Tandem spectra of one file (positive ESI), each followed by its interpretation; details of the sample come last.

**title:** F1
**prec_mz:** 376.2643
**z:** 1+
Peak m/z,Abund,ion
376.2645,100,C26H34NO+ precursor
358.2529,1,
302.1905,15,C22H24N+ loss of C4H10O
293.1899,8,C21H25O+ loss of C5H9N
292.2059,6,C21H26N+ loss of C5H8O
275.1801,5,C21H23+
219.1160,3,C17H15+
218.1319,3,
210.1161,1,
209.1316,8,C16H17+
208.1490,1,
126.0565,3,
125.0728,4,
57.0710,39,C4H9+
Result: Level 4: C26H34NO+. Elutes at 6.5 min.

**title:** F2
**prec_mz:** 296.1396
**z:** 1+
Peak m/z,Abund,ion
296.1393,25,C17H18N3O2+ precursor
278.1252,4,
164.0952,100,C9H12N2O+•
121.0858,3,
120.0823,4,
87.1009,6,
86.0975,30,C5H12N+
84.0454,4,C4H6NO+
70.0661,3,
Result: Ion C17H18N3O2+; neutral C17H17N3O2, RDBE 11; structure open. Elutes at 3.2 min.

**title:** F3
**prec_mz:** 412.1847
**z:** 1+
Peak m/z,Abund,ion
412.1838,13,C20H25F3N3O3+ precursor
394.1721,5,C20H23F3N3O2+ loss of H2O
315.7962,6,
287.1682,40,
277.2205,7,
269.1564,21,C15H22FO3+
259.1736,16,
231.1408,5,C12H20FO3+
229.1255,6,
208.0667,7,
203.1098,13,C13H14FN+•
199.1138,8,
191.1093,24,C9H16FO3+
189.1308,8,
189.0934,55,C9H14FO3+
185.0982,5,
177.0932,20,C8H14FO3+
175.0781,6,
169.9370,4,
163.0780,6,
151.0774,100,C6H12FO3+
149.0982,28,C7H14FO2+
135.0822,7,C6H12FO2+
131.0874,6,C7H12FO+
126.0236,20,
123.0823,8,C5H12FO2+
121.1027,7,C6H14FO+
109.1031,11,
107.0504,4,
105.0715,6,C5H10FO+
95.0870,12,
93.0714,8,C4H10FO+
81.0711,9,C6H9+
79.0553,5,
67.0552,11,C5H7+
55.0554,6,C4H7+
Result: Ion C20H25F3N3O3+; neutral C20H24F3N3O3, RDBE 9; structure open. Elutes at 5.4 min.

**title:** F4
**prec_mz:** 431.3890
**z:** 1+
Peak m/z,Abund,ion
413.3782,4,C29H49O+ loss of H2O
205.1235,4,
203.1436,5,C14H19O+
191.1068,13,C12H15O2+
189.1275,56,C13H17O+
189.0918,4,
177.0917,6,C11H13O2+
175.1125,4,
167.0704,5,
165.0913,5,C10H13O2+
151.0755,46,C9H11O2+
149.0964,100,C10H13O+
141.0564,4,
135.0804,5,C9H11O+
121.1016,6,C9H13+
109.1016,4,
105.0700,8,C8H9+
97.1012,5,C7H13+
95.0856,7,C7H11+
83.0856,8,C6H11+
81.0700,8,C6H9+
69.0701,12,C5H9+
57.0702,5,C4H9+
55.0546,4,
Result: Ion formula C29H51O2+; adduct and structure open. Class: Prenol lipids. (p = 1.00). Elutes at 8.6 min.

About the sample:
Organism or sample type: Mus musculus
MS platform: Q Exactive
Title: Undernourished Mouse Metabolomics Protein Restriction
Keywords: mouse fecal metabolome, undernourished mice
